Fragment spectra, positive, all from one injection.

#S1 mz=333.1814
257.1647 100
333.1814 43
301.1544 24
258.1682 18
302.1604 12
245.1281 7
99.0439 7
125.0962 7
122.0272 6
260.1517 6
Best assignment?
C18H25N2O4+; most likely C18H24N2O4 as [M+H]+. No structure assigned. Retention 3.5 min.
Peak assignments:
99.0439: C5H7O2+
125.0962: C8H13O+
245.1281: C14H17N2O2+ loss of C4H8O2
257.1647: C16H21N2O+ loss of C2H4O3
301.1544: C17H21N2O3+ loss of CH4O
333.1814: C18H25N2O4+ precursor

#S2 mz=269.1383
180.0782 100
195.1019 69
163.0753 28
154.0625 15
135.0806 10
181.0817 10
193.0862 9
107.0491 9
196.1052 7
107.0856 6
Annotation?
C14H21O5+; most likely C14H20O5 as [M+H]+. No structure assigned. Retention 3.6 min.
Peak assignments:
107.0491: C7H7O+ loss of C7H14O4
107.0856: C8H11+ loss of C6H10O5
135.0806: C9H11O+ loss of C5H10O4
154.0625: C8H10O3+•
163.0753: C10H11O2+ loss of C4H10O3
180.0782: C10H12O3+•
193.0862: C11H13O3+ loss of C3H8O2
195.1019: C11H15O3+ loss of C3H6O2

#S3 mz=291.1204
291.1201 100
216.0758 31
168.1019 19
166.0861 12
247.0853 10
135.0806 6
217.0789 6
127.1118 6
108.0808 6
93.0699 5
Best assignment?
C14H20NaO5+; most likely C14H20O5 as [M+Na]+. No structure assigned. This ion alone may not settle the call. Retention 3.6 min.
Peak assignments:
93.0699: C7H9+ loss of C7H11NaO5
127.1118: C8H15O+ loss of C6H5NaO4
135.0806: C9H11O+ loss of C5H9NaO4
216.0758: C11H13NaO3+•
291.1201: C14H20NaO5+ precursor

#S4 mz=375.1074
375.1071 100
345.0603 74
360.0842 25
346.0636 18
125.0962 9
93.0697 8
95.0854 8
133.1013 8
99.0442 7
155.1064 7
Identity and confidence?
C19H19O8+; most likely C19H18O8 as [M+H]+. No structure assigned. Retention 3.7 min.
Peak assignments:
93.0697: C7H9+
95.0854: C7H11+
99.0442: C5H7O2+
125.0962: C8H13O+
133.1013: C10H13+
345.0603: C17H13O8+ loss of C2H6
360.0842: C18H16O8+•
375.1071: C19H19O8+ precursor

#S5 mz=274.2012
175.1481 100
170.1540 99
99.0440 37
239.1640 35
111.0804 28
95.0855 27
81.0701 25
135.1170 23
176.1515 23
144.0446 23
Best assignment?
Composition C14H28NO4+; not identified further. Retention 3.7 min.
Peak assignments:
81.0701: C6H9+ loss of C8H19NO4
95.0855: C7H11+ loss of C7H17NO4
99.0440: C5H7O2+ loss of C9H21NO2
111.0804: C7H11O+ loss of C7H17NO3
135.1170: C10H15+ loss of C4H13NO4
170.1540: C10H20NO+ loss of C4H8O3
175.1481: C13H19+ loss of CH9NO4
239.1640: C14H23O3+ loss of H2O + NH3

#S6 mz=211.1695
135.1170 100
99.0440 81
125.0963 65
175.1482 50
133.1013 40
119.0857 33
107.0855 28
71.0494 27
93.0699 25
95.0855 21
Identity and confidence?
C13H23O2+; most likely C13H22O2 as [M+H]+. No structure assigned. Retention 3.7 min.
Peak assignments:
71.0494: C4H7O+ loss of C9H16O
93.0699: C7H9+ loss of C6H14O2
95.0855: C7H11+ loss of C6H12O2
99.0440: C5H7O2+ loss of C8H16
107.0855: C8H11+ loss of C5H12O2
125.0963: C8H13O+ loss of C5H10O
133.1013: C10H13+ loss of C3H10O2
135.1170: C10H15+ loss of C3H8O2
175.1482: C13H19+ loss of 2 H2O

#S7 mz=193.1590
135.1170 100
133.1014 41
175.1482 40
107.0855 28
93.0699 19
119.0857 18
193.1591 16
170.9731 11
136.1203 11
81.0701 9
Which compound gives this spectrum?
Composition C13H21O+; not identified further. Retention 3.7 min.
Peak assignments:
81.0701: C6H9+ loss of C7H12O
93.0699: C7H9+ loss of C6H12O
107.0855: C8H11+ loss of C5H10O
119.0857: C9H11+ loss of C4H10O
133.1014: C10H13+ loss of C3H8O
135.1170: C10H15+ loss of C3H6O
175.1482: C13H19+ loss of H2O
193.1591: C13H21O+ precursor

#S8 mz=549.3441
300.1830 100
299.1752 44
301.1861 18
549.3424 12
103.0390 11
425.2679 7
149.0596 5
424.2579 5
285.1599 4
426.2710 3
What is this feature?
No confident match or formula. Retention 3.7 min.

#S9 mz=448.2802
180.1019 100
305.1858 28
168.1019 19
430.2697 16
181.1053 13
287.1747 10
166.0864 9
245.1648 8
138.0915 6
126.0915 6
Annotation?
Tentative composition C24H38N3O5+. Retention 3.7 min.
Peak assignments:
126.0915: C7H12NO+
138.0915: C8H12NO+
166.0864: C9H12NO2+
168.1019: C9H14NO2+
180.1019: C10H14NO2+
245.1648: C15H21N2O+
287.1747: C17H23N2O2+ loss of C7H15NO3
305.1858: C17H25N2O3+ loss of C7H13NO2
430.2697: C24H36N3O4+ loss of H2O

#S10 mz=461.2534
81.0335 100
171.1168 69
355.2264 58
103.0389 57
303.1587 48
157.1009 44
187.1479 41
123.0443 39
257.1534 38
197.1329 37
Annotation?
C26H37O7+; most likely C26H36O7 as [M+H]+. No structure assigned. Retention 3.7 min.
Peak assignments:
81.0335: C5H5O+
103.0389: C4H7O3+
123.0443: C7H7O2+
157.1009: C12H13+
171.1168: C13H15+
187.1479: C14H19+
197.1329: C15H17+
257.1534: C17H21O2+
303.1587: C18H23O4+ loss of C8H14O3
355.2264: C23H31O3+ loss of C3H6O4

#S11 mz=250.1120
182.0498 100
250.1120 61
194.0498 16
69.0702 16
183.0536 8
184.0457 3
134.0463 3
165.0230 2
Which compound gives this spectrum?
Composition C11H16N5S+; not identified further. Retention 3.7 min.
Peak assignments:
69.0702: C5H9+ loss of C6H7N5S
182.0498: C6H8N5S+ loss of C5H8
194.0498: C7H8N5S+ loss of C4H8
250.1120: C11H16N5S+ precursor

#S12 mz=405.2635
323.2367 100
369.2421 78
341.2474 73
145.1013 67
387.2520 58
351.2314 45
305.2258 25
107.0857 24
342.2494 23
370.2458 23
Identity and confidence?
C24H36O5, [M+H]+: 3a-7,12-diketo-cholanic-acid or an isomer (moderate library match). OC1CCC2(C)C(CC(=O)C3C2CC(=O)C2(C)C(C(C)CCC(=O)O)CCC32)C1. Retention 3.7 min.
Peak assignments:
107.0857: C8H11+
145.1013: C11H13+
305.2258: C23H29+ loss of CH8O5
323.2367: C23H31O+ loss of CH6O4
341.2474: C23H33O2+ loss of CH2O2 + H2O
351.2314: C24H31O2+ loss of 3 H2O
369.2421: C24H33O3+ loss of 2 H2O

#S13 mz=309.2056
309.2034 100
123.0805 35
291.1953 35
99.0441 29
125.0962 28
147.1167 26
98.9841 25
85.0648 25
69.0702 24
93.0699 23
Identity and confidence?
Unknown. Retention 3.7 min.

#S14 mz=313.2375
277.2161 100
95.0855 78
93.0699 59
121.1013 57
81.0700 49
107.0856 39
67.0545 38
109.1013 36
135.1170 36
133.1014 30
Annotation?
Level 3: related to FA 18:2;O, with +O (+15.9949 Da). Formula C18H32O4, [M+H]+. Likely change: an extra oxygen (hydroxylated or oxidized form). The formula is firmer than the structure. Retention 3.9 min.
Peak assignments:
67.0545: C5H7+
81.0700: C6H9+
93.0699: C7H9+
95.0855: C7H11+
107.0856: C8H11+
109.1013: C8H13+
121.1013: C9H13+ loss of C9H20O4
133.1014: C10H13+ loss of C8H20O4
135.1170: C10H15+ loss of C8H18O4
277.2161: C18H29O2+ loss of 2 H2O

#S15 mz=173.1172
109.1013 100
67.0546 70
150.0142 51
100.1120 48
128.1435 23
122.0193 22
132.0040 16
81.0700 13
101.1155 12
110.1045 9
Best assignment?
C9H17O3+; most likely C9H16O3 as [M+H]+. No structure assigned. Retention 3.9 min.
Peak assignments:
67.0546: C5H7+ loss of C4H10O3
81.0700: C6H9+ loss of C3H8O3
109.1013: C8H13+ loss of CH2O2 + H2O

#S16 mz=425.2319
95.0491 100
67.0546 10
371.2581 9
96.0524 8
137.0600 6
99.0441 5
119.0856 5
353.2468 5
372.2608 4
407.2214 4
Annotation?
Composition C26H33O5+; not identified further. Retention 3.9 min.
Peak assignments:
67.0546: C5H7+
95.0491: C6H7O+
99.0441: C5H7O2+
119.0856: C9H11+
137.0600: C8H9O2+
353.2468: C24H33O2+ loss of C2O3
407.2214: C26H31O4+ loss of H2O

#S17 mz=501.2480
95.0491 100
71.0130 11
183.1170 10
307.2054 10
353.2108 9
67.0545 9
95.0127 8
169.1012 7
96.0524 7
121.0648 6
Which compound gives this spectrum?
Composition C28H37O8+; not identified further. Retention 3.9 min.
Peak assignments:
67.0545: C5H7+
71.0130: C3H3O2+
95.0127: C5H3O2+
95.0491: C6H7O+
121.0648: C8H9O+
169.1012: C13H13+
183.1170: C14H15+
307.2054: C22H27O+ loss of C6H10O7
353.2108: C23H29O3+ loss of C5H8O5

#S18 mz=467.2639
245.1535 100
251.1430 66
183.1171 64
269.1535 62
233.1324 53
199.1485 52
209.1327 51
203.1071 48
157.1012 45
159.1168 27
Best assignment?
C25H39O8+; most likely C25H38O8 as [M+H]+. No structure assigned. Retention 4.0 min.
Peak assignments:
157.1012: C12H13+
159.1168: C12H15+
183.1171: C14H15+
199.1485: C15H19+
203.1071: C13H15O2+
209.1327: C16H17+
233.1324: C18H17+
245.1535: C16H21O2+
251.1430: C18H19O+

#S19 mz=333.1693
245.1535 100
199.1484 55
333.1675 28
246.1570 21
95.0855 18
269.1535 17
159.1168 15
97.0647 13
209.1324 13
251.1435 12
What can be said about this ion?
Composition C19H25O5+; not identified further. Retention 4.0 min.
Peak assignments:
95.0855: C7H11+
97.0647: C6H9O+
159.1168: C12H15+ loss of C7H10O5
199.1484: C15H19+ loss of C4H6O5
209.1324: C16H17+ loss of C3H8O5
245.1535: C16H21O2+ loss of C3H4O3
251.1435: C18H19O+ loss of CH6O4
269.1535: C18H21O2+ loss of CH2O2 + H2O
333.1675: C19H25O5+ precursor

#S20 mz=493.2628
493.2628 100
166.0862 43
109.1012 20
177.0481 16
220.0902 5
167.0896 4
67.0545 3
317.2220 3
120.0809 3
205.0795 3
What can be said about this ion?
C28H36N4O2S, seen as [M+H]+. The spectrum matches Lurasidone, c1ccc2c(N3CCN(CC4CCCCC4CN4C(=O)C5C6CCC(C6)C5C4=O)CC3)nsc2c1 (MSI level 2). Could also be Oc1c2c(c(O)n1CC1CCCCC1CN1CCN(c3nsc4ccccc34)CC1)C1CCC2C1. Retention 4.1 min.
Peak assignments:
67.0545: C5H7+
109.1012: C8H13+
120.0809: C8H10N+
166.0862: C9H12NO2+
177.0481: C9H9N2S+
205.0795: C11H13N2S+
220.0902: C11H14N3S+
317.2220: C19H29N2O2+ loss of C9H8N2S
493.2628: C28H37N4O2S+ precursor

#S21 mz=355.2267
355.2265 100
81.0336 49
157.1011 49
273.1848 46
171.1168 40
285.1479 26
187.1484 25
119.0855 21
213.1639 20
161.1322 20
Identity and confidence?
Composition C23H31O3+; not identified further. Retention 4.1 min.
Peak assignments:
81.0336: C5H5O+
119.0855: C9H11+
157.1011: C12H13+ loss of C11H18O3
161.1322: C12H17+ loss of C11H14O3
171.1168: C13H15+ loss of C10H16O3
187.1484: C14H19+ loss of C9H12O3
213.1639: C16H21+ loss of C7H10O3
273.1848: C18H25O2+ loss of C5H6O
285.1479: C18H21O3+ loss of C5H10
355.2265: C23H31O3+ precursor

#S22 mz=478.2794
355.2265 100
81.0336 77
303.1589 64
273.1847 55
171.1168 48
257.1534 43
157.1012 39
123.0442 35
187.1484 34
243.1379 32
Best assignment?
C26H40NO7+; most likely C26H36O7 as [M+NH4]+. No structure assigned. Retention 4.1 min.
Peak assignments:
81.0336: C5H5O+
123.0442: C7H7O2+
157.1012: C12H13+
171.1168: C13H15+
187.1484: C14H19+
243.1379: C16H19O2+
257.1534: C17H21O2+
273.1847: C18H25O2+
303.1589: C18H23O4+ loss of C8H17NO3
355.2265: C23H31O3+ loss of C3H9NO4

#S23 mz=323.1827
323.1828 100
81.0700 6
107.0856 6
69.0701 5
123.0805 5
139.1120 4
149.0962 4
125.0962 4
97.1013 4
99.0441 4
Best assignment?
C16H28NaO5+; most likely C16H28O5 as [M+Na]+. No structure assigned. This ion alone may not settle the call. Retention 4.1 min.
Peak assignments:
69.0701: C5H9+
81.0700: C6H9+
97.1013: C7H13+
99.0441: C5H7O2+
107.0856: C8H11+
123.0805: C8H11O+
125.0962: C8H13O+ loss of C8H15NaO4
139.1120: C9H15O+ loss of C7H13NaO4
149.0962: C10H13O+ loss of C6H15NaO4
323.1828: C16H28NaO5+ precursor

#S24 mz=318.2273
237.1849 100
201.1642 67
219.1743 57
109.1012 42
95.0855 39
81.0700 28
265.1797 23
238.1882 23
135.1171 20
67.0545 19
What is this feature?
C16H32NO5+; most likely C16H28O5 as [M+NH4]+. No structure assigned. Retention 4.1 min.
Peak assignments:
67.0545: C5H7+
81.0700: C6H9+
95.0855: C7H11+
109.1012: C8H13+
135.1171: C10H15+ loss of C6H17NO5
201.1642: C15H21+ loss of CH11NO5
219.1743: C15H23O+ loss of CH9NO4
237.1849: C15H25O2+ loss of CH7NO3
265.1797: C16H25O3+ loss of 2 H2O + NH3

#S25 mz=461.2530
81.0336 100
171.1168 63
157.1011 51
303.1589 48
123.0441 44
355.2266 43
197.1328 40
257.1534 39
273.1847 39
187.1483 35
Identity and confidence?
C26H37O7+; most likely C26H36O7 as [M+H]+. No structure assigned. Retention 4.1 min.
Peak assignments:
81.0336: C5H5O+
123.0441: C7H7O2+
157.1011: C12H13+
171.1168: C13H15+
187.1483: C14H19+
197.1328: C15H17+
257.1534: C17H21O2+
273.1847: C18H25O2+ loss of C8H12O5
303.1589: C18H23O4+ loss of C8H14O3
355.2266: C23H31O3+ loss of C3H6O4

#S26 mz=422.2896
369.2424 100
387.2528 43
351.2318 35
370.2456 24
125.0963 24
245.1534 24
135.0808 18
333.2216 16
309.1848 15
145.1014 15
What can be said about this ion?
C24H40NO5+; most likely C24H36O5 as [M+NH4]+. No structure assigned. Likely class: Steroids and steroid derivatives. Retention 4.2 min.
Peak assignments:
125.0963: C8H13O+
135.0808: C9H11O+
145.1014: C11H13+
245.1534: C16H21O2+ loss of C8H19NO3
309.1848: C21H25O2+ loss of C3H15NO3
333.2216: C24H29O+ loss of H11NO4
351.2318: C24H31O2+ loss of H9NO3
369.2424: C24H33O3+ loss of 2 H2O + NH3
387.2528: C24H35O4+ loss of H2O + NH3
Candidates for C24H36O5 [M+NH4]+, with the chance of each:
3a-7,12-diketo-cholanic-acid, CC(CCC(=O)O)C1CCC2C3C(=O)CC4CC(O)CCC4(C)C3CC(=O)C12C 0.15
3alpha,12alpha-Dihydroxy-6-oxo-5beta-chol-7-en-24-oic Acid, CC(CCC(=O)O)C1CCC2C3=CC(=O)C4CC(O)CCC4(C)C3CC(O)C21C 0.06
6,7-diketolithocholic acid, CC(CCC(=O)O)C1CCC2C3C(=O)C(=O)C4CC(O)CCC4(C)C3CCC12C 0.05
something else 0.74

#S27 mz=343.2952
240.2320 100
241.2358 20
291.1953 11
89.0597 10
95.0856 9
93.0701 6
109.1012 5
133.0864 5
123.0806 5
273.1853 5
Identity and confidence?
Composition C19H39N2O3+; not identified further. Retention 4.2 min.
Peak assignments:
93.0701: C7H9+
95.0856: C7H11+
109.1012: C8H13+
123.0806: C8H11O+
240.2320: C15H30NO+ loss of C4H9NO2

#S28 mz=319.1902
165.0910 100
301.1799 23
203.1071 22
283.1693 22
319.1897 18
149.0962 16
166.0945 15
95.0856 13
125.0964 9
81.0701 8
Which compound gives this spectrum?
Composition C19H27O4+; not identified further. Retention 4.3 min.
Peak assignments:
81.0701: C6H9+
95.0856: C7H11+
125.0964: C8H13O+ loss of C11H14O3
149.0962: C10H13O+ loss of C9H14O3
165.0910: C10H13O2+ loss of C9H14O2
203.1071: C13H15O2+ loss of C6H12O2
283.1693: C19H23O2+ loss of 2 H2O
301.1799: C19H25O3+ loss of H2O
319.1897: C19H27O4+ precursor

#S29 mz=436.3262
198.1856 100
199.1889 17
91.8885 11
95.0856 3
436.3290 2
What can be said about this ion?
C22H46NO7+; most likely C22H45NO7 as [M+H]+. No structure assigned. Retention 4.3 min.
Peak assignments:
198.1856: C12H24NO+
436.3290: C22H46NO7+ precursor
Candidates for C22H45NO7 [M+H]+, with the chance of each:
CCCCCCCCCC(=O)NCCOCCOCCOCCOCCOCCO (in silico) 0.23
something else 0.77

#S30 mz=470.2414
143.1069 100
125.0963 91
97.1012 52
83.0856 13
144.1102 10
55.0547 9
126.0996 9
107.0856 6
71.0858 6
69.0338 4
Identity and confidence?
C20H40NO9S+; most likely C20H36O9S as [M+NH4]+. No structure assigned. Retention 4.5 min.
Peak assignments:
55.0547: C4H7+
71.0858: C5H11+
83.0856: C6H11+
97.1012: C7H13+
107.0856: C8H11+
125.0963: C8H13O+
143.1069: C8H15O2+

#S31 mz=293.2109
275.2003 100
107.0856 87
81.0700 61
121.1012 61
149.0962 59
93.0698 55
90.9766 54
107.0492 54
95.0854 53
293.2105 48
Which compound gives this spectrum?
Composition C18H29O3+; not identified further. Retention 4.5 min.
Peak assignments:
81.0700: C6H9+
93.0698: C7H9+
95.0854: C7H11+ loss of C11H18O3
107.0492: C7H7O+ loss of C11H22O2
107.0856: C8H11+ loss of C10H18O3
121.1012: C9H13+ loss of C9H16O3
149.0962: C10H13O+ loss of C8H16O2
275.2003: C18H27O2+ loss of H2O
293.2105: C18H29O3+ precursor

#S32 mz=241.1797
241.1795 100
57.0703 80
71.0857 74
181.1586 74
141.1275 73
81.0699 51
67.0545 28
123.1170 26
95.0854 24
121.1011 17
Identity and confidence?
Composition C14H25O3+; not identified further. Retention 4.5 min.
Peak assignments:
57.0703: C4H9+ loss of C10H16O3
67.0545: C5H7+ loss of C9H18O3
71.0857: C5H11+ loss of C9H14O3
81.0699: C6H9+ loss of C8H16O3
95.0854: C7H11+ loss of C7H14O3
121.1011: C9H13+ loss of C5H12O3
123.1170: C9H15+ loss of C5H10O3
141.1275: C9H17O+ loss of C5H8O2
181.1586: C12H21O+ loss of C2H4O2
241.1795: C14H25O3+ precursor

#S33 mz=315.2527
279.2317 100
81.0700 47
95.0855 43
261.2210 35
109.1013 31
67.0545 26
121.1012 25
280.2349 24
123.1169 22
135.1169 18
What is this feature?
C18H35O4+; most likely C18H34O4 as [M+H]+. No structure assigned. Retention 4.6 min.
Peak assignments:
67.0545: C5H7+
81.0700: C6H9+
95.0855: C7H11+
109.1013: C8H13+
121.1012: C9H13+ loss of C9H22O4
123.1169: C9H15+ loss of C9H20O4
135.1169: C10H15+ loss of C8H20O4
261.2210: C18H29O+ loss of 3 H2O
279.2317: C18H31O2+ loss of 2 H2O
Candidates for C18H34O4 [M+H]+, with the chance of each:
18-hydroxy-(9,10)-epoxy-octadecanoate, O=C(O)CCCCCCCC1OC1CCCCCCCCO 0.10
something else 0.90

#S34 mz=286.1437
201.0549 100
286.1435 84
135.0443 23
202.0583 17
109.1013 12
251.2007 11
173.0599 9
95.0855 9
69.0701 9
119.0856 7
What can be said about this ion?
Composition C17H20NO3+; not identified further. Retention 4.6 min.
Peak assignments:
69.0701: C5H9+
95.0855: C7H11+ loss of C10H9NO3
109.1013: C8H13+ loss of C9H7NO3
119.0856: C9H11+ loss of C8H9NO3
135.0443: C8H7O2+ loss of C9H13NO
173.0599: C11H9O2+ loss of C6H11NO
201.0549: C12H9O3+ loss of C5H11N
286.1435: C17H20NO3+ precursor

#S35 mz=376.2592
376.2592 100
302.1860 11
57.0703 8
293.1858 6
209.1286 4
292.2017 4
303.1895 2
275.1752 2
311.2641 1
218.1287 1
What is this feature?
Composition C21H34N3O3+; not identified further. Retention 4.7 min.
Peak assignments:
57.0703: C4H9+
209.1286: C11H17N2O2+ loss of C10H17NO
218.1287: C12H16N3O+ loss of C9H18O2
275.1752: C16H23N2O2+ loss of C5H11NO
292.2017: C16H26N3O2+ loss of C5H8O
293.1858: C16H25N2O3+ loss of C5H9N
302.1860: C17H24N3O2+ loss of C4H10O
376.2592: C21H34N3O3+ precursor

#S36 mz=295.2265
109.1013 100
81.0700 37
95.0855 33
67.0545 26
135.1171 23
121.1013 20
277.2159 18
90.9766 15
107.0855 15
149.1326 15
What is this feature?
Composition C18H31O3+; not identified further. Retention 4.7 min.
Peak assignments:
67.0545: C5H7+
81.0700: C6H9+
95.0855: C7H11+
107.0855: C8H11+ loss of C10H20O3
109.1013: C8H13+ loss of C10H18O3
121.1013: C9H13+ loss of C9H18O3
135.1171: C10H15+ loss of C8H16O3
149.1326: C11H17+ loss of C7H14O3
277.2159: C18H29O2+ loss of H2O

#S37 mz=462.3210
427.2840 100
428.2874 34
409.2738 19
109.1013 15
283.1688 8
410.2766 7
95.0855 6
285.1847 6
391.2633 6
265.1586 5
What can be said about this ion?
C27H44NO5+; most likely C27H40O5 as [M+NH4]+. No structure assigned. Retention 4.7 min.
Peak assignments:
95.0855: C7H11+
109.1013: C8H13+
285.1847: C19H25O2+ loss of C8H19NO3
391.2633: C27H35O2+ loss of H9NO3
409.2738: C27H37O3+ loss of 2 H2O + NH3
427.2840: C27H39O4+ loss of H2O + NH3

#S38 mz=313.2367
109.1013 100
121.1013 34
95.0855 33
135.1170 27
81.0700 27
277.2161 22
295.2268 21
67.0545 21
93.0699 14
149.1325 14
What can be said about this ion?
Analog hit: FA 18:2;O | [M+H]+ | delta +15.9949 | +O. Ion C18H33O4+, neutral C18H32O4. The formula is firmer than the structure. Retention 4.7 min.
Peak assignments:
67.0545: C5H7+
81.0700: C6H9+
93.0699: C7H9+
95.0855: C7H11+
109.1013: C8H13+
121.1013: C9H13+ loss of C9H20O4
135.1170: C10H15+ loss of C8H18O4
149.1325: C11H17+ loss of C7H16O4
277.2161: C18H29O2+ loss of 2 H2O
295.2268: C18H31O3+ loss of H2O

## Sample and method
Sample origin: Homo sapiens
Instrument: Q Exactive
Study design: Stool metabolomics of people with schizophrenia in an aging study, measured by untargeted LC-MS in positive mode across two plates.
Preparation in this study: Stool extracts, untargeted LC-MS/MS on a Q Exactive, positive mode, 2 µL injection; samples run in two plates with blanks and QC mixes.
Method: positive mode, Q Exactive
Clinical group: schizophrenia
Material: stool
Study: Schizophrenia and aging study
